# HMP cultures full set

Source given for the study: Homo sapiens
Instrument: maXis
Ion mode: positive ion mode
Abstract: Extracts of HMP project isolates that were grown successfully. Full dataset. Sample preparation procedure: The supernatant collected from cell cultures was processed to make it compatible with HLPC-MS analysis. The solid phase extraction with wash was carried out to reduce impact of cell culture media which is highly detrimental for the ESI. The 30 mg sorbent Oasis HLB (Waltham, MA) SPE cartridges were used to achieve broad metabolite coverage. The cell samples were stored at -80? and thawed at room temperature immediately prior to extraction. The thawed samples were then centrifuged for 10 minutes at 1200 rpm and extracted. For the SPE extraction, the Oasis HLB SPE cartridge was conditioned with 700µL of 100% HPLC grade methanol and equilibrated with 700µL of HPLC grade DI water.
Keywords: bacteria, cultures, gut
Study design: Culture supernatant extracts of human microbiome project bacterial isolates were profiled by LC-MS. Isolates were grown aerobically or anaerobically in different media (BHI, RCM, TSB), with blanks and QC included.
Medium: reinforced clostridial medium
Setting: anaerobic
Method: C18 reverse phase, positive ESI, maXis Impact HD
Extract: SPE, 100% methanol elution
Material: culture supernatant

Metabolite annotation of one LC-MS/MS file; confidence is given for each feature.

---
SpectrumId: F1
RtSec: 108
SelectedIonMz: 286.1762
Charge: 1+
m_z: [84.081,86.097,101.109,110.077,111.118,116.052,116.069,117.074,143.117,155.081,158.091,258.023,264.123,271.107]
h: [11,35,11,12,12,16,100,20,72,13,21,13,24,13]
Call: Ion C13H24N3O4+, likely [M+H]+ of C13H23N3O4; structure open. Likely class: Carboxylic acids and derivatives.
Candidates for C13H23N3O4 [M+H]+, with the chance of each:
- Gly-Leu-Pro, CC(C)CC(NC(=O)CN)C(=O)N1CCCC1C(=O)O 14%
- Gly-Ile-Pro, CCC(C)C(NC(=O)CN)C(=O)N1CCCC1C(=O)O 13%
- Ala-Val-Pro, CC(N)C(=O)NC(C(=O)N1CCCC1C(=O)O)C(C)C 10%
- Val-Ala-Pro, CC(NC(=O)C(N)C(C)C)C(=O)N1CCCC1C(=O)O 9%
- CC(C)CC(N)C(=O)NCC(=O)N1CCCC1C(=O)O 8%
- not listed 46%
Peak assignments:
- 84.081 C5H10N+
- 116.069 C5H10NO2+ (loss of C8H14N2O2)
- 143.117 C7H15N2O+ (loss of C6H9NO3)
- 155.081 C7H11N2O2+ (loss of C6H13NO2)
- 158.091 C6H12N3O2+ (loss of C7H12O2)

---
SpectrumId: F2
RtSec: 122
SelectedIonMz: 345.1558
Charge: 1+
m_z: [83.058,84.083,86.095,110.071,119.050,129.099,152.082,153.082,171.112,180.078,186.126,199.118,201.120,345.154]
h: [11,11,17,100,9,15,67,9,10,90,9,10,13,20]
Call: Ion C17H21N4O4+, likely [M+H]+ of C17H20N4O4; structure open. Likely class: Carboxylic acids and derivatives.
Candidates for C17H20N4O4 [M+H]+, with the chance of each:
- CC(=O)NC(Cc1cnc[nH]1)C(=O)NC(Cc1ccccc1)C(=O)O 48%
- not listed 52%
Peak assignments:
- 86.095 C5H12N+
- 110.071 C5H8N3+
- 152.082 C7H10N3O+ (loss of C10H11NO3)
- 171.112 C8H15N2O2+ (loss of C9H6N2O2)
- 180.078 C10H12O3+•
- 186.126 C13H16N+ (loss of C4H5N3O4)
- 199.118 C8H15N4O2+ (loss of C9H6O2)
- 345.154 C17H21N4O4+ precursor

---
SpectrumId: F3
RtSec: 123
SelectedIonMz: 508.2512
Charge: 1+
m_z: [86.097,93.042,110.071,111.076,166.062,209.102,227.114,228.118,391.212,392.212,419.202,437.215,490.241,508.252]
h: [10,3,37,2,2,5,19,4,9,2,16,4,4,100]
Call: Ion C22H34N7O7+, likely [M+H]+ of C22H33N7O7; structure open. Likely class: Polypeptides.
Candidates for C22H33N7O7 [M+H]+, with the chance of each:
- CCC(C)C(NC(=O)CNC(=O)C1CCC(=O)N1)C(=O)NC(Cc1cnc[nH]1)C(=O)NC(C)C(=O)O (in silico) 21%
- not listed 79%
Peak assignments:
- 86.097 C5H12N+
- 110.071 C5H8N3+
- 227.114 C9H15N4O3+
- 419.202 C19H27N6O5+ (loss of C3H7NO2)
- 437.215 C19H29N6O6+ (loss of C3H5NO)
- 490.241 C22H32N7O6+ (loss of H2O)
- 508.252 C22H34N7O7+ precursor

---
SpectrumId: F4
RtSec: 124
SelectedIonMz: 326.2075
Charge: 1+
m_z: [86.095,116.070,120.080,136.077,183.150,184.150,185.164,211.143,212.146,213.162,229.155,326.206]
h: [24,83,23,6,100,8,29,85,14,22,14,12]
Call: Ion C16H28N3O4+, likely [M+H]+ of C16H27N3O4; structure open.
Candidates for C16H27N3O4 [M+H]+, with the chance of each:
- Pro-Ile-Pro, CCC(C)C(NC(=O)C1CCCN1)C(=O)N1CCCC1C(=O)O 22%
- Pro-Leu-Pro, CC(C)CC(NC(=O)C1CCCN1)C(=O)N1CCCC1C(=O)O 11%
- Ile-Pro-Pro, CCC(C)C(N)C(=O)N1CCCC1C(=O)N1CCCC1C(=O)O 7%
- not listed 60%
Peak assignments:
- 86.095 C5H12N+
- 116.070 C5H10NO2+
- 120.080 C8H10N+
- 183.150 C10H19N2O+ (loss of C6H9NO3)
- 185.164 C10H21N2O+ (loss of C6H7NO3)
- 211.143 C11H19N2O2+ (loss of C5H9NO2)
- 229.155 C11H21N2O3+ (loss of C5H7NO)
- 326.206 C16H28N3O4+ precursor

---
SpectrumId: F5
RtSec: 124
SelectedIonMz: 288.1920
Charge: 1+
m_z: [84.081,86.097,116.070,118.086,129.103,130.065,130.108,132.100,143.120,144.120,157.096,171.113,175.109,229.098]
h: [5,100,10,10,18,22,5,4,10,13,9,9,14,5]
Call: Ion C13H26N3O4+, likely [M+H]+ of C13H25N3O4; structure open.
Candidates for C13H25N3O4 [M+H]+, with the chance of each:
- Gly-Val-Leu, CC(C)CC(NC(=O)C(NC(=O)CN)C(C)C)C(=O)O 10%
- Gly-Leu-Val, CC(C)CC(NC(=O)CN)C(=O)NC(C(=O)O)C(C)C 8%
- Leu-Gly-Val, CC(C)CC(N)C(=O)NCC(=O)NC(C(=O)O)C(C)C 7%
- Gly-Ile-Val, CCC(C)C(NC(=O)CN)C(=O)NC(C(=O)O)C(C)C 6%
- Gly-Val-Ile, CCC(C)C(NC(=O)C(NC(=O)CN)C(C)C)C(=O)O 5%
- not listed 64%
Peak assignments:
- 84.081 C5H10N+
- 86.097 C5H12N+
- 116.070 C5H10NO2+ (loss of C8H16N2O2)
- 118.086 C5H12NO2+ (loss of C8H14N2O2)
- 129.103 C6H13N2O+ (loss of C7H13NO3)
- 130.065 C9H8N+ (loss of C4H18N2O4)
- 132.100 C6H14NO2+ (loss of C7H12N2O2)
- 157.096 C7H13N2O2+ (loss of C6H13NO2)
- 171.113 C8H15N2O2+ (loss of C5H11NO2)
- 175.109 C10H13N3+•

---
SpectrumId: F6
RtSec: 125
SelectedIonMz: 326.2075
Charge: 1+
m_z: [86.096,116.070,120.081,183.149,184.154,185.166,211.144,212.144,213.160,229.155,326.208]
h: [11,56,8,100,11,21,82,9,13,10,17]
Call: Ion C16H28N3O4+, likely [M+H]+ of C16H27N3O4; structure open.
Candidates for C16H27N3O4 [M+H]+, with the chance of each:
- Pro-Ile-Pro, CCC(C)C(NC(=O)C1CCCN1)C(=O)N1CCCC1C(=O)O 22%
- Pro-Leu-Pro, CC(C)CC(NC(=O)C1CCCN1)C(=O)N1CCCC1C(=O)O 11%
- Ile-Pro-Pro, CCC(C)C(N)C(=O)N1CCCC1C(=O)N1CCCC1C(=O)O 7%
- not listed 60%
Peak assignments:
- 86.096 C5H12N+
- 116.070 C5H10NO2+
- 120.081 C8H10N+
- 183.149 C10H19N2O+ (loss of C6H9NO3)
- 211.144 C11H19N2O2+ (loss of C5H9NO2)
- 213.160 C11H21N2O2+ (loss of C5H7NO2)
- 229.155 C11H21N2O3+ (loss of C5H7NO)
- 326.208 C16H28N3O4+ precursor

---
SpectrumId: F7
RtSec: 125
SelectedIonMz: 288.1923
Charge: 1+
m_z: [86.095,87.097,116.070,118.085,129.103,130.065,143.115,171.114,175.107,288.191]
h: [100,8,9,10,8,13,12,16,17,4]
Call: Ion C13H26N3O4+, likely [M+H]+ of C13H25N3O4; structure open. Likely class: Polypeptides.
Candidates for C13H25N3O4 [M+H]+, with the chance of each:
- Leu-Gly-Val, CC(C)CC(N)C(=O)NCC(=O)NC(C(=O)O)C(C)C 28%
- Ile-Gly-Val, CCC(C)C(N)C(=O)NCC(=O)NC(C(=O)O)C(C)C 17%
- not listed 55%
Peak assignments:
- 86.095 C5H12N+
- 116.070 C5H10NO2+ (loss of C8H16N2O2)
- 118.085 C5H12NO2+ (loss of C8H14N2O2)
- 130.065 C9H8N+ (loss of C4H18N2O4)
- 175.107 C7H15N2O3+ (loss of C6H11NO)
- 288.191 C13H26N3O4+ precursor

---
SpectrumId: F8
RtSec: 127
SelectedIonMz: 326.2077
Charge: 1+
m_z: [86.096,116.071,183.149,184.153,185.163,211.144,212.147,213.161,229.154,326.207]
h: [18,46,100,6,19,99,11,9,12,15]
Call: Ion C16H28N3O4+, likely [M+H]+ of C16H27N3O4; structure open.
Candidates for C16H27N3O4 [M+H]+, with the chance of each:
- Pro-Ile-Pro, CCC(C)C(NC(=O)C1CCCN1)C(=O)N1CCCC1C(=O)O 47%
- Pro-Leu-Pro, CC(C)CC(NC(=O)C1CCCN1)C(=O)N1CCCC1C(=O)O 14%
- not listed 39%
Peak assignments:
- 86.096 C5H12N+
- 116.071 C5H10NO2+
- 183.149 C10H19N2O+ (loss of C6H9NO3)
- 211.144 C11H19N2O2+ (loss of C5H9NO2)
- 213.161 C11H21N2O2+ (loss of C5H7NO2)
- 229.154 C11H21N2O3+ (loss of C5H7NO)
- 326.207 C16H28N3O4+ precursor

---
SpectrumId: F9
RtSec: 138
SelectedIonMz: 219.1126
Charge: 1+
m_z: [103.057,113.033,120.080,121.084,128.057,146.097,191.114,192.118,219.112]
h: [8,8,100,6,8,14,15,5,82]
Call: Ion C12H15N2O2+, likely [M+H]+ of C12H14N2O2; structure open. Likely class: Carboxylic acids and derivatives.
Candidates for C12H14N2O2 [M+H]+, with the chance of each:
- Cyclo(L-Phe-Ala), CC1NC(=O)C(Cc2ccccc2)NC1=O 45%
- not listed 55%
Peak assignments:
- 113.033 C4H5N2O2+ (loss of C8H10)
- 120.080 C8H10N+ (loss of C4H5NO2)
- 219.112 C12H15N2O2+ precursor

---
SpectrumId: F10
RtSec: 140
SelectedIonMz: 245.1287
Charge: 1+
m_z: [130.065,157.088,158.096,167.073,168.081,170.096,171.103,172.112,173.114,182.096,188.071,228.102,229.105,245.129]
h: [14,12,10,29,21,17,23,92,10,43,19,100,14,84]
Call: Composition C14H17N2O2+; not identified further.
Peak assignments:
- 130.065 C9H8N+ (loss of C5H9NO2)
- 157.088 C11H11N+•
- 158.096 C11H12N+ (loss of C3H5NO2)
- 167.073 C12H9N+•
- 168.081 C12H10N+ (loss of C2H7NO2)
- 170.096 C12H12N+ (loss of C2H5NO2)
- 171.103 C12H13N+•
- 172.112 C12H14N+ (loss of C2H3NO2)
- 182.096 C13H12N+ (loss of CH5NO2)
- 188.071 C11H10NO2+ (loss of C3H7N)
- 228.102 C14H14NO2+ (loss of NH3)
- 245.129 C14H17N2O2+ precursor

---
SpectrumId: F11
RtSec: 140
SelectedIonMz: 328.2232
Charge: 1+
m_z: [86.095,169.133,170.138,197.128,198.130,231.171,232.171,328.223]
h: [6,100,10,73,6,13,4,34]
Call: Ion C16H30N3O4+, likely [M+H]+ of C16H29N3O4; structure open.
Peak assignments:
- 86.095 C5H12N+
- 169.133 C9H17N2O+ (loss of C7H13NO3)
- 197.128 C10H17N2O2+ (loss of C6H13NO2)
- 231.171 C14H21N3+•
- 328.223 C16H30N3O4+ precursor

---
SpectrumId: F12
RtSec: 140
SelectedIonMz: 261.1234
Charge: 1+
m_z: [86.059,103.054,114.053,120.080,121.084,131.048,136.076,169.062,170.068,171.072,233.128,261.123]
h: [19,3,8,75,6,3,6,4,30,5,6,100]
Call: [M+H]+ of C14H16N2O3. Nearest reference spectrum cyclo(Phe-4-Hyp), O=C1NC(Cc2ccccc2)C(=O)N2CC(O)CC12; the fit is partial, so an isomer is as likely. Compound class: Carboxylic acids and derivatives.
Peak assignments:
- 103.054 C8H7+ (loss of C6H10N2O3)
- 114.053 C5H8NO2+ (loss of C9H9NO)
- 120.080 C8H10N+ (loss of C6H7NO3)
- 131.048 C9H7O+ (loss of C5H10N2O2)
- 170.068 C7H10N2O3+•
- 233.128 C13H17N2O2+ (loss of CO)
- 261.123 C14H17N2O3+ precursor
